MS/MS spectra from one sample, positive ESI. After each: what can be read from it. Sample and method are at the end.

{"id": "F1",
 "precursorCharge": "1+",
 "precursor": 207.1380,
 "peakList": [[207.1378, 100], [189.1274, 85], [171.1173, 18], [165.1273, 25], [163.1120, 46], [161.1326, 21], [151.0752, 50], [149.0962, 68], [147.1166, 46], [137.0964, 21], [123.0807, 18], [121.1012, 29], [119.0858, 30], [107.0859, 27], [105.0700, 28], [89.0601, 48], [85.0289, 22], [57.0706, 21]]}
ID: Ion formula C13H19O2+; adduct and structure open. Confidence 1.00. It comes off at 6.0 min.
Peak formulas, by exact mass: 57.0706 C4H9+ (C9H10O2 lost); 85.0289 C4H5O2+ (C9H14 lost); 105.0700 C8H9+ (C5H10O2 lost); 107.0859 C8H11+ (C5H8O2 lost); 119.0858 C9H11+ (C4H8O2 lost); 121.1012 C9H13+ (C4H6O2 lost); 123.0807 C8H11O+ (C5H8O lost); 137.0964 C9H13O+ (C4H6O lost); 147.1166 C11H15+ (C2H4O2 lost); 149.0962 C10H13O+ (C3H6O lost); 151.0752 C9H11O2+ (C4H8 lost); 161.1326 C12H17+ (CH2O2 lost); 163.1120 C11H15O+ (C2H4O lost); 165.1273 C11H17O+ (C2H2O lost); 171.1173 C13H15+ (2 H2O lost); 189.1274 C13H17O+ (H2O lost); 207.1378 C13H19O2+ precursor
Chance of each structure for C13H18O2 [M+H]+: 3,5,5-trimethyl-4-[(E)-3-oxobut-1-enyl]cyclohex-3-en-1-one, CC(=O)C=CC1=C(C)CC(=O)CC1(C)C 6%; 4-Oxo-b-ionone, CC(=O)C=CC1=C(C)C(=O)CCC1(C)C 4%; none of these 90%

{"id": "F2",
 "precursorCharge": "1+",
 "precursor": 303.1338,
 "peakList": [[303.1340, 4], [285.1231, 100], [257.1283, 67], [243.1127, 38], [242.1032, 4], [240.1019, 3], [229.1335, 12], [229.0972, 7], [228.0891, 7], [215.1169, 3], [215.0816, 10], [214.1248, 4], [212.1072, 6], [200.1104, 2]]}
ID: Likely formula C16H18N2O4 ([M+H]+, ion C16H19N2O4+). Confidence 0.97. It comes off at 6.0 min.
Peak formulas, by exact mass: 212.1072 C14H14NO+ (C2H5NO3 lost); 215.0816 C12H11N2O2+ (C4H8O2 lost); 229.0972 C13H13N2O2+ (C3H6O2 lost); 229.1335 C14H17N2O+ (C2H2O3 lost); 243.1127 C14H15N2O2+ (C2H4O2 lost); 257.1283 C15H17N2O2+ (CH2O2 lost); 285.1231 C16H17N2O3+ (H2O lost); 303.1340 C16H19N2O4+ precursor
Chance of each structure for C16H18N2O4 [M+H]+: C=CC1=C(C)C(=CC2=C(C)C(CCC(=O)O)C(=O)N2)NC1=O 23%; C=CC1=C(C)C(=O)NC1=CC1=C(C)C(CCC(=O)O)C(=O)N1 23%; none of these 54%

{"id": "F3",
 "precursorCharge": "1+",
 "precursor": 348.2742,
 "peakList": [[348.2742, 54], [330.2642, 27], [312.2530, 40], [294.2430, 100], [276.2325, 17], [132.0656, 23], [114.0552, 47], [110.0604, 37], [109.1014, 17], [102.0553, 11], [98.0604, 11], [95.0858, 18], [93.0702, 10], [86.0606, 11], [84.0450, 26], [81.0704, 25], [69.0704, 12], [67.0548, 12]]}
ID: Likely formula C18H37NO5 ([M+H]+, ion C18H38NO5+). Confidence 0.95. It comes off at 6.0 min.
Peak formulas, by exact mass: 67.0548 C5H7+; 69.0704 C5H9+; 81.0704 C6H9+; 84.0450 C4H6NO+; 86.0606 C4H8NO+; 93.0702 C7H9+; 95.0858 C7H11+; 98.0604 C5H8NO+; 102.0553 C4H8NO2+; 109.1014 C8H13+; 110.0604 C6H8NO+; 114.0552 C5H8NO2+; 132.0656 C5H10NO3+; 276.2325 C18H30NO+ (H8O4 lost); 294.2430 C18H32NO2+ (3 H2O lost); 330.2642 C18H36NO4+ (H2O lost); 348.2742 C18H38NO5+ precursor
Chance of each structure for C18H37NO5 [M+H]+: OCCCCCCCCCCCCC(O)C1NC(CO)C(O)C1O 25%; Broussonetine M, OCCCC(O)CCCCCCCCCC1NC(CO)C(O)C1O 12%; OCCCCC(O)CCCCCCCCC1NC(CO)C(O)C1O 5%; none of these 58%

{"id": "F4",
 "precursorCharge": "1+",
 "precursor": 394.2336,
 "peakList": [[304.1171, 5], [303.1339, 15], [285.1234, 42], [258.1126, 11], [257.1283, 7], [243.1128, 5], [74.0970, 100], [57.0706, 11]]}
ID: Not annotated. It comes off at 6.0 min.

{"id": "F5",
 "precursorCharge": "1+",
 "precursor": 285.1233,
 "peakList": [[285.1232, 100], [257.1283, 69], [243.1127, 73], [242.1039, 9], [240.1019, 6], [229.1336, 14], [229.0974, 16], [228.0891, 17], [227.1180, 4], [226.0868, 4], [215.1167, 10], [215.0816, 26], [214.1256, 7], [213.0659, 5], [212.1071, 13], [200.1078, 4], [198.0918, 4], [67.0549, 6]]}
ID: Ion formula C16H17N2O3+; adduct and structure open. Confidence 0.99. Co-elutes with F2, which gives this ion as a fragment: possibly formed in the source. It comes off at 6.0 min.
Peak formulas, by exact mass: 67.0549 C5H7+; 198.0918 C13H12NO+ (C3H5NO2 lost); 200.1078 C13H14NO+ (C3H3NO2 lost); 212.1071 C14H14NO+ (C2H3NO2 lost); 213.0659 C12H9N2O2+ (C4H8O lost); 215.0816 C12H11N2O2+ (C4H6O lost); 226.0868 C14H12NO2+ (C2H5NO lost); 227.1180 C14H15N2O+ (C2H2O2 lost); 228.0891 C13H12N2O2+•; 229.0974 C13H13N2O2+ (C3H4O lost); 229.1336 C14H17N2O+ (C2O2 lost); 240.1019 C15H14NO2+ (CH3NO lost); 243.1127 C14H15N2O2+ (C2H2O lost); 257.1283 C15H17N2O2+ (CO lost); 285.1232 C16H17N2O3+ precursor

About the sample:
Organism or sample type: Phormidium molle SAG 26.99
MS platform: Q Exactive HF
Material: culture supernatant (SPE)
Extract: solid-phase extraction of supernatant
Method: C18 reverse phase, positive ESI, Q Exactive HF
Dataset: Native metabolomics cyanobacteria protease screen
